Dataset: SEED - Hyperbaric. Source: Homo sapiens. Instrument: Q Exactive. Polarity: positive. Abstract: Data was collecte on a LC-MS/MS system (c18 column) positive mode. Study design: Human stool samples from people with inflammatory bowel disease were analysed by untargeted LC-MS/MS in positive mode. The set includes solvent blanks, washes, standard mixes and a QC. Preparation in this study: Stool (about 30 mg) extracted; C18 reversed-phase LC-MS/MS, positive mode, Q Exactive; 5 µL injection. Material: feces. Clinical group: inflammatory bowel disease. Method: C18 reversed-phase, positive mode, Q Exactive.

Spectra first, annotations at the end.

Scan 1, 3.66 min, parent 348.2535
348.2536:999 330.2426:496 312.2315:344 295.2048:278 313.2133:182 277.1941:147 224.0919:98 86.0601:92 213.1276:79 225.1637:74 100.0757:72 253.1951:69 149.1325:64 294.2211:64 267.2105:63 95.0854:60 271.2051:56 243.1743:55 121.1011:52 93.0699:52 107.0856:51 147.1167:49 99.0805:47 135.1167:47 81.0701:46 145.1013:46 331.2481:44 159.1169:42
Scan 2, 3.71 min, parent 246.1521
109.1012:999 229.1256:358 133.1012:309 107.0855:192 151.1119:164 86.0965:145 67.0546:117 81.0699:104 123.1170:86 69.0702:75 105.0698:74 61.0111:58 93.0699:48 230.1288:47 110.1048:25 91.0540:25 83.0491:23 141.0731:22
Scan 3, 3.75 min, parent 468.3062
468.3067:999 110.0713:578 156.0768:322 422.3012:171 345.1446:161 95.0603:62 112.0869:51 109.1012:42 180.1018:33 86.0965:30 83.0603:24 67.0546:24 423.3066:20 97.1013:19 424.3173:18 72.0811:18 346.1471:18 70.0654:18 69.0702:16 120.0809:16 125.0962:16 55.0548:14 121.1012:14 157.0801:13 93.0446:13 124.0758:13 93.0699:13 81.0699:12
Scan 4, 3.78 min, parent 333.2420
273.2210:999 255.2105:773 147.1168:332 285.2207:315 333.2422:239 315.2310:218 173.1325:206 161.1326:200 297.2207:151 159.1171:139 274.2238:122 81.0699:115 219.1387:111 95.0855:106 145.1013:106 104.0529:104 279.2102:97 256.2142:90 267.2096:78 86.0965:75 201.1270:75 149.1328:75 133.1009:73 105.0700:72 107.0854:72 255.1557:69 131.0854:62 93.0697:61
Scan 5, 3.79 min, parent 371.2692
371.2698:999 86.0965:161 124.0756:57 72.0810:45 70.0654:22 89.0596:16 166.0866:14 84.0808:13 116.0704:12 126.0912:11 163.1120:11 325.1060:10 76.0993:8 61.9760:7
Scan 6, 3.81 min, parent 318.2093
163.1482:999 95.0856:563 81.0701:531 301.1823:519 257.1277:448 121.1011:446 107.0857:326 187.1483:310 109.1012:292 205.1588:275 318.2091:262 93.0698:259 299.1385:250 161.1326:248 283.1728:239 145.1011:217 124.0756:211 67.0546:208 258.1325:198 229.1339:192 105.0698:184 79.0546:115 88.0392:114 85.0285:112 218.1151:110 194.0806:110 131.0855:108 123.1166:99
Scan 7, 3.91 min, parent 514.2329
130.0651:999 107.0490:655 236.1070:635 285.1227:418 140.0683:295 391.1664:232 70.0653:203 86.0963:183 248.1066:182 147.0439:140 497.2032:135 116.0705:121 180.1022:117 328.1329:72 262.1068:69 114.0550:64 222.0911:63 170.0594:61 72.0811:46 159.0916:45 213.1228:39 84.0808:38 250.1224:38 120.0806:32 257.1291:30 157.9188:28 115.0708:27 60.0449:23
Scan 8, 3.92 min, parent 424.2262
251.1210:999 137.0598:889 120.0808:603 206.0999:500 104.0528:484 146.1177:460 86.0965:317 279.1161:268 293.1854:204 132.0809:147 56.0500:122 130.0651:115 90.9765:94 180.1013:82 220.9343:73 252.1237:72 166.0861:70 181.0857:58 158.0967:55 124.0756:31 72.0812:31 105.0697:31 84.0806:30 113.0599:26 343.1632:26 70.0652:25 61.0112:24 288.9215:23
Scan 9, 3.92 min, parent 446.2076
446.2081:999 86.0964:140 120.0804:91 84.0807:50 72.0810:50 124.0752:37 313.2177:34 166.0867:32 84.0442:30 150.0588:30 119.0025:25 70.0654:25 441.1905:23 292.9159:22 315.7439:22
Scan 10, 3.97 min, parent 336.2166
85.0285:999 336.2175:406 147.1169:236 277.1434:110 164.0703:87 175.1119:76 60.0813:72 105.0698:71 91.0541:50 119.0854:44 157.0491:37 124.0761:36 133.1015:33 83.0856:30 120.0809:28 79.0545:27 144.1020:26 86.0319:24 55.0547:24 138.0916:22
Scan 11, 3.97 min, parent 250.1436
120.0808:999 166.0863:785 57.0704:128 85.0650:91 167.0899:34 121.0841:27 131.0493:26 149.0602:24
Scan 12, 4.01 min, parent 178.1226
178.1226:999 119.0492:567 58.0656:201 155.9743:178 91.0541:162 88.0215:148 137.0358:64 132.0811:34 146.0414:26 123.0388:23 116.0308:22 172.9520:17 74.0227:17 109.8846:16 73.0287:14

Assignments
1 (348.2535): Composition C21H34NO3+; not identified further. Estimated probability 0.98.
Peak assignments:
81.0701 C6H9+
86.0601 C4H8NO+
93.0699 C7H9+
95.0854 C7H11+
99.0805 C6H11O+
100.0757 C5H10NO+
107.0856 C8H11+
121.1011 C9H13+
135.1167 C10H15+
145.1013 C11H13+
147.1167 C11H15+
149.1325 C11H17+
159.1169 C12H15+
243.1743 C17H23O+
253.1951 C19H25+
267.2105 C20H27+
271.2051 C19H27O+
277.1941 C21H25+
294.2211 C21H28N+
295.2048 C21H27O+
312.2315 C21H30NO+
330.2426 C21H32NO2+
348.2536 C21H34NO3+ (precursor)
2 (246.1521): Composition C12H24NO2S+; not identified further. Estimated probability 0.97.
Peak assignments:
61.0111 C2H5S+
67.0546 C5H7+
69.0702 C5H9+
81.0699 C6H9+
86.0965 C5H12N+
93.0699 C7H9+
105.0698 C8H9+
107.0855 C8H11+
109.1012 C8H13+
123.1170 C9H15+
133.1012 C10H13+
151.1119 C10H15O+
229.1256 C12H21O2S+
3 (468.3062): Likely formula C24H41N3O6 ([M+H]+, ion C24H42N3O6+).
Peak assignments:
67.0546 C5H7+
83.0603 C4H7N2+
86.0965 C5H12N+
95.0603 C5H7N2+
109.1012 C8H13+
110.0713 C5H8N3+
112.0869 C5H10N3+
156.0768 C6H10N3O2+
180.1018 C10H14NO2+
422.3012 C23H40N3O4+
468.3067 C24H42N3O6+ (precursor)
4 (333.2420): Composition C21H33O3+; not identified further.
Peak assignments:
81.0699 C6H9+
93.0697 C7H9+
95.0855 C7H11+
105.0700 C8H9+
107.0854 C8H11+
131.0854 C10H11+
133.1009 C10H13+
145.1013 C11H13+
147.1168 C11H15+
149.1328 C11H17+
159.1171 C12H15+
161.1326 C12H17+
173.1325 C13H17+
201.1270 C14H17O+
219.1387 C14H19O2+
255.2105 C19H27+
273.2210 C19H29O+
279.2102 C21H27+
285.2207 C20H29O+
297.2207 C21H29O+
315.2310 C21H31O2+
333.2422 C21H33O3+ (precursor)
5 (371.2692): Best ion formula, uncertain: C23H35N2O2+.
Peak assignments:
70.0654 C4H8N+
72.0810 C4H10N+
84.0808 C5H10N+
86.0965 C5H12N+
116.0704 C5H10NO2+
124.0756 C7H10NO+
126.0912 C7H12NO+
163.1120 C11H15O+
166.0866 C9H12NO2+
371.2698 C23H35N2O2+ (precursor)
6 (318.2093): Composition C16H32NO3S+; not identified further.
Peak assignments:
67.0546 C5H7+
79.0546 C6H7+
81.0701 C6H9+
85.0285 C4H5O2+
93.0698 C7H9+
95.0856 C7H11+
105.0698 C8H9+
107.0857 C8H11+
109.1012 C8H13+
121.1011 C9H13+
123.1166 C9H15+
131.0855 C10H11+
145.1011 C11H13+
161.1326 C12H17+
163.1482 C12H19+
187.1483 C14H19+
205.1588 C14H21O+
283.1728 C16H27O2S+
301.1823 C16H29O3S+
318.2091 C16H32NO3S+ (precursor)
7 (514.2329): Composition C30H32N3O5+; not identified further. Class: Carboxylic acids and derivatives.
Peak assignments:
70.0653 C4H8N+
72.0811 C4H10N+
86.0963 C5H12N+
107.0490 C7H7O+
114.0550 C5H8NO2+
116.0705 C5H10NO2+
130.0651 C9H8N+
147.0439 C9H7O2+
159.0916 C10H11N2+
170.0594 C11H8NO+
180.1022 C10H14NO2+
222.0911 C15H12NO+
236.1070 C16H14NO+
248.1066 C17H14NO+
262.1068 C14H16NO4+
285.1227 C16H17N2O3+
328.1329 C22H18NO2+
391.1664 C23H23N2O4+
8 (424.2262): Likely formula C21H33N3O4S ([M+H]+, ion C21H34N3O4S+). Estimated probability 0.98.
Peak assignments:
56.0500 C3H6N+
86.0965 C5H12N+
104.0528 C4H10NS+
120.0808 C8H10N+
130.0651 C9H8N+
132.0809 C9H10N+
137.0598 C8H9O2+
146.1177 C7H16NO2+
158.0967 C11H12N+
166.0861 C9H12NO2+
180.1013 C10H14NO2+
181.0857 C10H13O3+
206.0999 C12H16NS+
251.1210 C13H19N2OS+
279.1161 C14H19N2O2S+
293.1854 C16H25N2O3+
Ranked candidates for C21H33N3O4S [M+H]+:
COC(=O)C(CC(C)C)NC(=O)C(Cc1ccccc1)NC(=O)C(N)CCSC (in silico), p=0.14
CCC(C)C(NC(=O)C(Cc1ccccc1)NC(=O)C(N)CCSC)C(=O)OC (in silico), p=0.03
other, p=0.83
9 (446.2076): Likely formula C21H33N3O4S ([M+Na]+, ion C21H33N3NaO4S+). Another ion of the same compound would help confirm this.
Peak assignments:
70.0654 C4H8N+
72.0810 C4H10N+
84.0442 C4H6NO+
84.0807 C5H10N+
86.0964 C5H12N+
120.0804 C8H10N+
124.0752 C7H10NO+
150.0588 C5H12NO2S+
166.0867 C9H12NO2+
446.2081 C21H33N3NaO4S+ (precursor)
10 (336.2166): Composition C19H30NO4+; not identified further. Class: Fatty Acyls. Estimated probability 1.00.
Peak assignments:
60.0813 C3H10N+
85.0285 C4H5O2+
91.0541 C7H7+
105.0698 C8H9+
119.0854 C9H11+
147.1169 C11H15+
164.0703 C9H10NO2+
175.1119 C12H15O+
277.1434 C16H21O4+
336.2175 C19H30NO4+ (precursor)
11 (250.1436): Composition C14H20NO3+; not identified further. Class: Carboxylic acids and derivatives. Estimated probability 1.00.
Peak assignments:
57.0704 C4H9+
85.0650 C5H9O+
120.0808 C8H10N+
166.0863 C9H12NO2+
12 (178.1226): Composition C11H16NO+; not identified further. Estimated probability 1.00.
Peak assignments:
58.0656 C3H8N+
91.0541 C7H7+
119.0492 C8H7O+
132.0811 C9H10N+
178.1226 C11H16NO+ (precursor)
Ranked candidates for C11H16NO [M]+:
trimethyl(phenacyl)azanium, C[N+](C)(C)CC(=O)c1ccccc1, p=0.23
(3-formylphenyl)methyl-trimethylazanium, C[N+](C)(C)Cc1cccc(C=O)c1, p=0.18
(2-formylphenyl)methyl-trimethylazanium, C[N+](C)(C)Cc1ccccc1C=O, p=0.17
(4-formylphenyl)methyl-trimethylazanium, C[N+](C)(C)Cc1ccc(C=O)cc1, p=0.04
other, p=0.38
